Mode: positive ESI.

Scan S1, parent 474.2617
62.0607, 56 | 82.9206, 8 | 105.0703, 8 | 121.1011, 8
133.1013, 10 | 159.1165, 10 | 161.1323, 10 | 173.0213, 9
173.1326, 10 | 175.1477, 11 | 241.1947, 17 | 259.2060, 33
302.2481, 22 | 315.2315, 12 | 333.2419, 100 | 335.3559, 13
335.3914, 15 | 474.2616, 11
[M+H]+ of LPE 18:4, C23H40NO7P (rule-based lipid annotation). Elutes at 6.7 min.
Peak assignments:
  62.0607: C2H8NO+
  105.0703: C8H9+
  121.1011: C9H13+
  133.1013: C10H13+
  159.1165: C12H15+
  161.1323: C12H17+
  173.0213: C3H10O6P+
  173.1326: C13H17+
  175.1477: C13H19+
  241.1947: C18H25+
  259.2060: C18H27O+
  302.2481: C20H32NO+
  315.2315: C21H31O2+
  333.2419: C21H33O3+
  474.2616: C23H41NO7P+ (precursor)

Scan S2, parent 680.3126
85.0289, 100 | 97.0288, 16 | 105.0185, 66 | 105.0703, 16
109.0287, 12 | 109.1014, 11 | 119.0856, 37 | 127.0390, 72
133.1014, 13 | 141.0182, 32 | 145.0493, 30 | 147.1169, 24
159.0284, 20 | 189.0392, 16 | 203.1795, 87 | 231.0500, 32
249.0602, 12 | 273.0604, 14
Likely formula C30H46O16 ([M+NH4]+, ion C30H50NO16+). Elutes at 6.1 min.
Peak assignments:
  85.0289: C4H5O2+
  97.0288: C5H5O2+
  105.0185: C3H5O4+
  105.0703: C8H9+
  109.0287: C6H5O2+
  109.1014: C8H13+
  119.0856: C9H11+
  127.0390: C6H7O3+
  133.1014: C10H13+
  141.0182: C6H5O4+
  145.0493: C6H9O4+
  147.1169: C11H15+
  159.0284: C6H7O5+
  189.0392: C7H9O6+
  203.1795: C15H23+
  231.0500: C9H11O7+
  249.0602: C9H13O8+
  273.0604: C11H13O8+

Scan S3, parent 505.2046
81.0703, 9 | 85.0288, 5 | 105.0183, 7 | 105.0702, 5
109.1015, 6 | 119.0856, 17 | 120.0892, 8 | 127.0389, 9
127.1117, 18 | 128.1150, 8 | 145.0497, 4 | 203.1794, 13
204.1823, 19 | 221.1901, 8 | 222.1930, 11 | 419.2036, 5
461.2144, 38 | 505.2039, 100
Likely formula C24H34O10 ([M+Na]+, ion C24H34NaO10+). Elutes at 6.4 min.
Peak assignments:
  81.0703: C6H9+
  85.0288: C4H5O2+
  105.0183: C3H5O4+
  105.0702: C8H9+
  109.1015: C8H13+
  119.0856: C9H11+
  127.0389: C6H7O3+
  127.1117: C8H15O+
  145.0497: C6H9O4+
  203.1794: C15H23+
  221.1901: C15H25O+
  419.2036: C21H32NaO7+
  461.2144: C23H34NaO8+
  505.2039: C24H34NaO10+ (precursor)

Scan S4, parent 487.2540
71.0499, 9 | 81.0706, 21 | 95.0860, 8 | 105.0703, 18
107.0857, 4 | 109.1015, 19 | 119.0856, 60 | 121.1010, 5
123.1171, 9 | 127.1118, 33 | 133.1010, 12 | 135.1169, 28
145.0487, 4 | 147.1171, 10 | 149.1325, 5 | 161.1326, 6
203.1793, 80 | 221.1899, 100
The ion is C24H39O10+. Elutes at 6.7 min.
Peak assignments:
  71.0499: C4H7O+
  81.0706: C6H9+
  95.0860: C7H11+
  105.0703: C8H9+
  107.0857: C8H11+
  109.1015: C8H13+
  119.0856: C9H11+
  121.1010: C9H13+
  123.1171: C9H15+
  127.1118: C8H15O+
  133.1010: C10H13+
  135.1169: C10H15+
  147.1171: C11H15+
  149.1325: C11H17+
  161.1326: C12H17+
  203.1793: C15H23+
  221.1899: C15H25O+

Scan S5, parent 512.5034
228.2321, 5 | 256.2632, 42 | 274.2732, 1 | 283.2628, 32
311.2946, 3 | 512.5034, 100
The ion is C32H66NO3+. Elutes at 8.2 min.
Peak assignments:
  228.2321: C14H30NO+
  256.2632: C16H34NO+
  283.2628: C18H35O2+
  311.2946: C20H39O2+
  512.5034: C32H66NO3+ (precursor)

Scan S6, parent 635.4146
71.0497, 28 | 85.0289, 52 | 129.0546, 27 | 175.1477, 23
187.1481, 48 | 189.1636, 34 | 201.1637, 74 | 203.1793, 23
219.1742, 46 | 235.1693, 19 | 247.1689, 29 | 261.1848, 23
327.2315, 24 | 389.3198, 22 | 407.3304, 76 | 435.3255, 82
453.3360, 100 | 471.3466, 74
Likely formula C36H58O9 ([M+H]+, ion C36H59O9+). Elutes at 5.9 min.
Peak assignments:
  71.0497: C4H7O+
  85.0289: C4H5O2+
  129.0546: C6H9O3+
  175.1477: C13H19+
  187.1481: C14H19+
  189.1636: C14H21+
  201.1637: C15H21+
  203.1793: C15H23+
  219.1742: C15H23O+
  235.1693: C15H23O2+
  247.1689: C16H23O2+
  261.1848: C17H25O2+
  327.2315: C22H31O2+
  407.3304: C29H43O+
  453.3360: C30H45O3+
  471.3466: C30H47O4+
Structure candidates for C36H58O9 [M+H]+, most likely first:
  CC1OC(OC2C(O)CC3(C)C(CCC4(C)C3CC=C3C5CC(C)(C)CCC5(C(=O)O)CCC34C)C2(C)CO)C(O)C(O)C1O (in silico) 0.11
  not listed 0.89

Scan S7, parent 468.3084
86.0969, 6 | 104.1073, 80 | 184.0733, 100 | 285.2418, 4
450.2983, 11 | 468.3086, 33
Lipid: LPC 14:0 (C22H46NO7P, [M+H]+). Elutes at 7.6 min.
Peak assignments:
  86.0969: C5H12N+
  104.1073: C5H14NO+
  184.0733: C5H15NO4P+
  285.2418: C17H33O3+
  450.2983: C22H45NO6P+
  468.3086: C22H47NO7P+ (precursor)

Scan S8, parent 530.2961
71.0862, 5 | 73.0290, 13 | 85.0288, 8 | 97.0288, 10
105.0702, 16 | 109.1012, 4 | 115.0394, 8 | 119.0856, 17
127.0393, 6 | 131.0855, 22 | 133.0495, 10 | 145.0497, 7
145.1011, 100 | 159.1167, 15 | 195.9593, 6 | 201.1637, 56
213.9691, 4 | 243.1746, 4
Likely formula C26H40O10 ([M+NH4]+, ion C26H44NO10+). Elutes at 6.6 min.
Peak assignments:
  71.0862: C5H11+
  73.0290: C3H5O2+
  85.0288: C4H5O2+
  97.0288: C5H5O2+
  105.0702: C8H9+
  115.0394: C5H7O3+
  119.0856: C9H11+
  127.0393: C6H7O3+
  131.0855: C10H11+
  133.0495: C5H9O4+
  145.0497: C6H9O4+
  145.1011: C11H13+
  159.1167: C12H15+
  201.1637: C15H21+

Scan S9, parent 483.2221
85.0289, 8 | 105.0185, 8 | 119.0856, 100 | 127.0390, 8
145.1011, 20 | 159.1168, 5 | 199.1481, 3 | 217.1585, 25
The ion is C24H35O10+. Likely class: Prenol lipids. Elutes at 6.2 min.
Peak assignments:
  85.0289: C4H5O2+
  105.0185: C3H5O4+
  119.0856: C9H11+
  127.0390: C6H7O3+
  145.1011: C11H13+
  159.1168: C12H15+
  217.1585: C15H21O+

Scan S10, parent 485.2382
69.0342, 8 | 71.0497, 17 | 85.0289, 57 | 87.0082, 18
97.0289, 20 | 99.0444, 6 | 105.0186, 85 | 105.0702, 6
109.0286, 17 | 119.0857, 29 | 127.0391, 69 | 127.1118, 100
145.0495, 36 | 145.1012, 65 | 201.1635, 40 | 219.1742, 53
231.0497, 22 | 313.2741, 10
Likely formula C24H36O10 ([M+H]+, ion C24H37O10+). Likely class: Prenol lipids. Elutes at 6.4 min.
Peak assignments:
  69.0342: C4H5O+
  71.0497: C4H7O+
  85.0289: C4H5O2+
  87.0082: C3H3O3+
  97.0289: C5H5O2+
  99.0444: C5H7O2+
  105.0186: C3H5O4+
  105.0702: C8H9+
  109.0286: C6H5O2+
  119.0857: C9H11+
  127.0391: C6H7O3+
  127.1118: C8H15O+
  145.0495: C6H9O4+
  145.1012: C11H13+
  201.1635: C15H21+
  219.1742: C15H23O+
  231.0497: C9H11O7+

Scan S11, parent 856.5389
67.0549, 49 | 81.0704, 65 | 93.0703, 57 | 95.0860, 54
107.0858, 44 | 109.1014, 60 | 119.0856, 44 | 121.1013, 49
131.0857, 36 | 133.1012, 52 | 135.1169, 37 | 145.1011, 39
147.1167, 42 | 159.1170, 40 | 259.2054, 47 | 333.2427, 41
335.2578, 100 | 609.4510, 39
Best formula C45H74O14 as [M+NH4]+; not identified further. Elutes at 8.3 min.
Peak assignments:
  67.0549: C5H7+
  81.0704: C6H9+
  93.0703: C7H9+
  95.0860: C7H11+
  107.0858: C8H11+
  109.1014: C8H13+
  119.0856: C9H11+
  121.1013: C9H13+
  131.0857: C10H11+
  133.1012: C10H13+
  135.1169: C10H15+
  145.1011: C11H13+
  147.1167: C11H15+
  159.1170: C12H15+
  259.2054: C18H27O+
  333.2427: C21H33O3+
  335.2578: C21H35O3+

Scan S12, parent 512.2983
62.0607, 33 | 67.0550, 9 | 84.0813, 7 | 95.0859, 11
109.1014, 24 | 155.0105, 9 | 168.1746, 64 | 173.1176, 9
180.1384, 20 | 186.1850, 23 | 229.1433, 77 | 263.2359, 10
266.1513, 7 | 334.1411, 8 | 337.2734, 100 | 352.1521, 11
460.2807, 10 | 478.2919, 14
Likely formula C23H46NO9P ([M+H]+, ion C23H47NO9P+). Elutes at 7.3 min.
Peak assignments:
  62.0607: C2H8NO+
  67.0550: C5H7+
  84.0813: C5H10N+
  95.0859: C7H11+
  109.1014: C8H13+
  155.0105: C3H8O5P+
  168.1746: C11H22N+
  173.1176: C9H17O3+
  180.1384: C11H18NO+
  186.1850: C11H24NO+
  229.1433: C12H21O4+
  266.1513: C11H25NO4P+
  337.2734: C21H37O3+
  352.1521: C14H27NO7P+

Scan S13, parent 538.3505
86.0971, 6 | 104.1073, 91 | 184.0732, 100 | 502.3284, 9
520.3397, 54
Lipid LPC 18:1;O (C26H52NO8P, [M+H]+); chains and positions are not fixed. Elutes at 7.2 min.
Peak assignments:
  86.0971: C5H12N+
  104.1073: C5H14NO+
  184.0732: C5H15NO4P+
  502.3284: C26H49NO6P+
  520.3397: C26H51NO7P+

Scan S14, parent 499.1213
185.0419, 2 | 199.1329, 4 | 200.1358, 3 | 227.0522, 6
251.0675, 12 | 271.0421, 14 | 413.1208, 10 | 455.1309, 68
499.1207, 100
Likely formula C23H24O11 ([M+Na]+, ion C23H24NaO11+). Elutes at 6.1 min.
Peak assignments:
  199.1329: C11H19O3+
  227.0522: C8H12NaO6+
  251.0675: C14H12NaO3+
  271.0421: C9H12NaO8+
  413.1208: C20H22NaO8+
  455.1309: C22H24NaO9+
  499.1207: C23H24NaO11+ (precursor)
Structure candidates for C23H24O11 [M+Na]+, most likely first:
  O=C(O)CC(=O)OCC1OC(Oc2ccccc2COC(=O)c2ccccc2)C(O)C(O)C1O (in silico) 0.20
  not listed 0.80

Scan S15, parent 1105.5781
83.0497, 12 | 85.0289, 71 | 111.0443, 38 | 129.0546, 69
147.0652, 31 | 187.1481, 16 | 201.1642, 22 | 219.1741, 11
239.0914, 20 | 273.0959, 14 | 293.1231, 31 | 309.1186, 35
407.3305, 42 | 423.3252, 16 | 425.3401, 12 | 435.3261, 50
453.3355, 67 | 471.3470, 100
Likely formula C54H88O23 ([M+H]+, ion C54H89O23+). Elutes at 5.9 min.
Peak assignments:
  83.0497: C5H7O+
  85.0289: C4H5O2+
  111.0443: C6H7O2+
  129.0546: C6H9O3+
  147.0652: C6H11O4+
  187.1481: C14H19+
  201.1642: C15H21+
  219.1741: C15H23O+
  239.0914: C12H15O5+
  293.1231: C12H21O8+
  309.1186: C12H21O9+
  407.3305: C29H43O+
  423.3252: C29H43O2+
  435.3261: C30H43O2+
  453.3355: C30H45O3+
  471.3470: C30H47O4+

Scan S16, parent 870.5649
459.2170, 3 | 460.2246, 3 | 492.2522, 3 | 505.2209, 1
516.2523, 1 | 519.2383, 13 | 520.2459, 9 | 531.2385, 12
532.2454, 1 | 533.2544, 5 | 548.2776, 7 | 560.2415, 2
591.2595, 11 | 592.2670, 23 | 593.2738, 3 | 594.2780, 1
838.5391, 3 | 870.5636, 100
Unknown. Elutes at 7.9 min.

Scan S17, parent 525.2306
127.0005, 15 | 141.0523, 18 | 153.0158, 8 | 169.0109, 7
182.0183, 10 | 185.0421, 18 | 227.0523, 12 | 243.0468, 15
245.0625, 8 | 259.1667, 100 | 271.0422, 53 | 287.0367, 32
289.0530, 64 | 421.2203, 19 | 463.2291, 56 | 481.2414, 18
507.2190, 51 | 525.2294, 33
Likely formula C24H38O11 ([M+Na]+, ion C24H38NaO11+). Elutes at 6.7 min.
Peak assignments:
  127.0005: C3H4NaO4+
  141.0523: C5H10NaO3+
  153.0158: C5H6NaO4+
  169.0109: C5H6NaO5+
  185.0421: C6H10NaO5+
  227.0523: C8H12NaO6+
  243.0468: C8H12NaO7+
  245.0625: C8H14NaO7+
  259.1667: C15H24NaO2+
  271.0422: C9H12NaO8+
  287.0367: C9H12NaO9+
  289.0530: C9H14NaO9+
  421.2203: C21H34NaO7+
  481.2414: C23H38NaO9+
  525.2294: C24H38NaO11+ (precursor)

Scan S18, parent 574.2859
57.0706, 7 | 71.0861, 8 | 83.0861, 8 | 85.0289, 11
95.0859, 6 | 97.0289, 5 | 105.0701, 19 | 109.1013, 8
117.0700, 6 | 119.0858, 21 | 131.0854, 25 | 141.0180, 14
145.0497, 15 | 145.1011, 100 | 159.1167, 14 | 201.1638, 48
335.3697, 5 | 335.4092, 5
Likely formula C27H40O12 ([M+NH4]+, ion C27H44NO12+). Elutes at 6.3 min.
Peak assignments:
  57.0706: C4H9+
  71.0861: C5H11+
  83.0861: C6H11+
  85.0289: C4H5O2+
  95.0859: C7H11+
  97.0289: C5H5O2+
  105.0701: C8H9+
  109.1013: C8H13+
  117.0700: C9H9+
  119.0858: C9H11+
  131.0854: C10H11+
  141.0180: C6H5O4+
  145.0497: C6H9O4+
  145.1011: C11H13+
  159.1167: C12H15+
  201.1638: C15H21+

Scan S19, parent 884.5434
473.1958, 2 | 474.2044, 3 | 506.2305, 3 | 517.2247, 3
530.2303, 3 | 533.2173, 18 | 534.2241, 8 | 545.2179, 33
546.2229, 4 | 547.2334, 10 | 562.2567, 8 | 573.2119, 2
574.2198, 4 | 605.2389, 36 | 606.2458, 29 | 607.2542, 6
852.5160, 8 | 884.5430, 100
Unassigned. Elutes at 8.3 min.

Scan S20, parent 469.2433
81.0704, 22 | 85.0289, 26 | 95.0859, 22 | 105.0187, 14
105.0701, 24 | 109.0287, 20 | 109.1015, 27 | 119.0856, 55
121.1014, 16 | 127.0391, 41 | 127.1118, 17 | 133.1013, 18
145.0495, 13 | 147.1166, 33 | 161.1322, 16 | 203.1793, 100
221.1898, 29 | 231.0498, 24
The ion is C24H37O9+. Elutes at 6.4 min.
Peak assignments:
  81.0704: C6H9+
  85.0289: C4H5O2+
  95.0859: C7H11+
  105.0187: C3H5O4+
  105.0701: C8H9+
  109.0287: C6H5O2+
  109.1015: C8H13+
  119.0856: C9H11+
  121.1014: C9H13+
  127.0391: C6H7O3+
  127.1118: C8H15O+
  133.1013: C10H13+
  145.0495: C6H9O4+
  147.1166: C11H15+
  161.1322: C12H17+
  203.1793: C15H23+
  221.1898: C15H25O+
  231.0498: C9H11O7+

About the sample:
Species: Paeonia
Acquired on: Orbitrap Fusion
This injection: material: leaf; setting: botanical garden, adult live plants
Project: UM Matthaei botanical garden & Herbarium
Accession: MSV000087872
